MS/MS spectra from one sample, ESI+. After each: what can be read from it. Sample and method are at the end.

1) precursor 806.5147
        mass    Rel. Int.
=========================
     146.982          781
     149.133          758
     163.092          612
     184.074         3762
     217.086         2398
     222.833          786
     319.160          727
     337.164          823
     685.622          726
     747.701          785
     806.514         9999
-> No annotation. Observed at 474 s.

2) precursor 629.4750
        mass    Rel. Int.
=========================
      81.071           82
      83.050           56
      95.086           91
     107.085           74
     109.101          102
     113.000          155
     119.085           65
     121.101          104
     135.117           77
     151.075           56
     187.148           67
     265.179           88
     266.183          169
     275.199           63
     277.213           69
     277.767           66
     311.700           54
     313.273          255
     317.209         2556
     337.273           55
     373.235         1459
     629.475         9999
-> Likely formula C37H66O6 ([M+Na]+, ion C37H66NaO6+). Likely class: Glycerolipids. (p = 0.97). Observed at 479 s.

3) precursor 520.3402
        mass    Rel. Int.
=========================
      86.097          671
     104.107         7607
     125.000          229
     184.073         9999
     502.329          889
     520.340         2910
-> Assigned ions: 502.329 C26H49NO6P+, 184.073 C5H15NO4P+, 104.107 C5H14NO+. Lipid: LPC 18:2 (C26H50NO7P, [M+H]+). Observed at 475 s.

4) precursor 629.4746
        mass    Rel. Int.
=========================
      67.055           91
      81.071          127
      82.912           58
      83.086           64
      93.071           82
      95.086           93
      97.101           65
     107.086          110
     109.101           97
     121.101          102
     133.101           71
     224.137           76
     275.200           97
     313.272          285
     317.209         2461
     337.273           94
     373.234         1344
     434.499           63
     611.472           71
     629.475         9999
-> Likely formula C37H66O6 ([M+Na]+, ion C37H66NaO6+). Likely class: Glycerolipids. (p = 0.98). Observed at 473 s.

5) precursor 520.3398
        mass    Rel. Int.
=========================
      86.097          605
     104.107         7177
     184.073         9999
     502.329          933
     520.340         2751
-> Fragment formulas: 502.329 C26H49NO6P+, 184.073 C5H15NO4P+, 104.107 C5H14NO+. Level 3: LPC 18:2 | C26H50NO7P | [M+H]+. Observed at 476 s.

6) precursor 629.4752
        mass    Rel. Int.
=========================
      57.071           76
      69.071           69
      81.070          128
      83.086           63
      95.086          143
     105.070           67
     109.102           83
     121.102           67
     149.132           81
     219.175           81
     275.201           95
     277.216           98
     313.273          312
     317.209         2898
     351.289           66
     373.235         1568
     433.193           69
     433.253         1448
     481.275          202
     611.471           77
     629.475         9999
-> Likely formula C37H66O6 ([M+Na]+, ion C37H66NaO6+). Likely class: Glycerolipids. (p = 0.94). Observed at 477 s.

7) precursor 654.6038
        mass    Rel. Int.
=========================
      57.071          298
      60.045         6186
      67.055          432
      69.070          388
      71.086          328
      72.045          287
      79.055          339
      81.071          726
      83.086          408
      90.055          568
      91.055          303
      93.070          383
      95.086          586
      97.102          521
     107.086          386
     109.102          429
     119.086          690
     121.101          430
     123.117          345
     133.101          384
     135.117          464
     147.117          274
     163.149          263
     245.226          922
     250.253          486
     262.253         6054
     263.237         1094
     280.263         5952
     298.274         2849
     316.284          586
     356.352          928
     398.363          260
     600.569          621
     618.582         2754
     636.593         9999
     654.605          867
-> Likely formula C40H79NO5 ([M+H]+, ion C40H80NO5+). Likely class: Sphingolipids. (p = 1.00). Observed at 474 s.

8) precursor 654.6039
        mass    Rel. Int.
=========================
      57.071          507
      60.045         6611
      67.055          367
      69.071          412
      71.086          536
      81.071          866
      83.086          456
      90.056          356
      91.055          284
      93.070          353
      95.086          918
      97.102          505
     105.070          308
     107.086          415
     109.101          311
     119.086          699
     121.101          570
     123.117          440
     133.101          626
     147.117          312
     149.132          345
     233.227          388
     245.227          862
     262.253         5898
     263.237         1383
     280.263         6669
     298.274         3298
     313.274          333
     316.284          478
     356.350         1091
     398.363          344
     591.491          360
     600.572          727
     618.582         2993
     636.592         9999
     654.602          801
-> Likely formula C40H79NO5 ([M+H]+, ion C40H80NO5+). Likely class: Sphingolipids. (p = 1.00). Observed at 478 s.

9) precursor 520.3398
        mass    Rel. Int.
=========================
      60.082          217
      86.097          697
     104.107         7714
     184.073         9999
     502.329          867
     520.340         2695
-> Assigned ions: 502.329 C26H49NO6P+, 184.073 C5H15NO4P+, 104.107 C5H14NO+. lysophosphatidylcholine; LPC 18:2; C26H50NO7P; [M+H]+. Observed at 473 s.

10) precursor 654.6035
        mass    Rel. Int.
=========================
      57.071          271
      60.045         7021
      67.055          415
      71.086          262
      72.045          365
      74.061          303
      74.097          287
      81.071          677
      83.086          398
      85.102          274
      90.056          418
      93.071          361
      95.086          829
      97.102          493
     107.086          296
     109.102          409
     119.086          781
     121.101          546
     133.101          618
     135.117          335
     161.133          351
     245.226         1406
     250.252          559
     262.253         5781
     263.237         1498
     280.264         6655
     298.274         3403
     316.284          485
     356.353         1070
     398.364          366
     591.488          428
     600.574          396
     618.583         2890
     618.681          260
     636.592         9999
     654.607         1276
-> Likely formula C40H79NO5 ([M+H]+, ion C40H80NO5+). Likely class: Sphingolipids. (p = 1.00). Observed at 476 s.

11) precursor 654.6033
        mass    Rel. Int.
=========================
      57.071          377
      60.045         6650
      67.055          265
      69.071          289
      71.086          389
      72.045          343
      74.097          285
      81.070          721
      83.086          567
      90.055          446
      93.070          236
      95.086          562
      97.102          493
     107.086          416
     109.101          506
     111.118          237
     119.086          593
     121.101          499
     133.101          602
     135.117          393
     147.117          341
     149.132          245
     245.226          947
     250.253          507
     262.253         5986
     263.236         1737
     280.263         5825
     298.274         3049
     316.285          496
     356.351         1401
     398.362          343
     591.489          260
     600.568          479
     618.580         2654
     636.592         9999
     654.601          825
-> Likely formula C40H79NO5 ([M+H]+, ion C40H80NO5+). Likely class: Sphingolipids. (p = 1.00). Observed at 471 s.

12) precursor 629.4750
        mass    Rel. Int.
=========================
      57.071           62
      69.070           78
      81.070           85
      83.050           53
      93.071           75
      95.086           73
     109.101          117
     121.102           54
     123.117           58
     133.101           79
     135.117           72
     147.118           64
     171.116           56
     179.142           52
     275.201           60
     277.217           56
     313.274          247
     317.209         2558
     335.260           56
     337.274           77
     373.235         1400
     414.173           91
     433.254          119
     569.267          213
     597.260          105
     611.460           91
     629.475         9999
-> Likely formula C37H66O6 ([M+Na]+, ion C37H66NaO6+). Likely class: Glycerolipids. (p = 0.96). Observed at 475 s.

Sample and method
Source: Euthamia graminifolia
MS platform: Orbitrap Fusion
Material: leaf
Setting: botanical garden, adult live plants
Title: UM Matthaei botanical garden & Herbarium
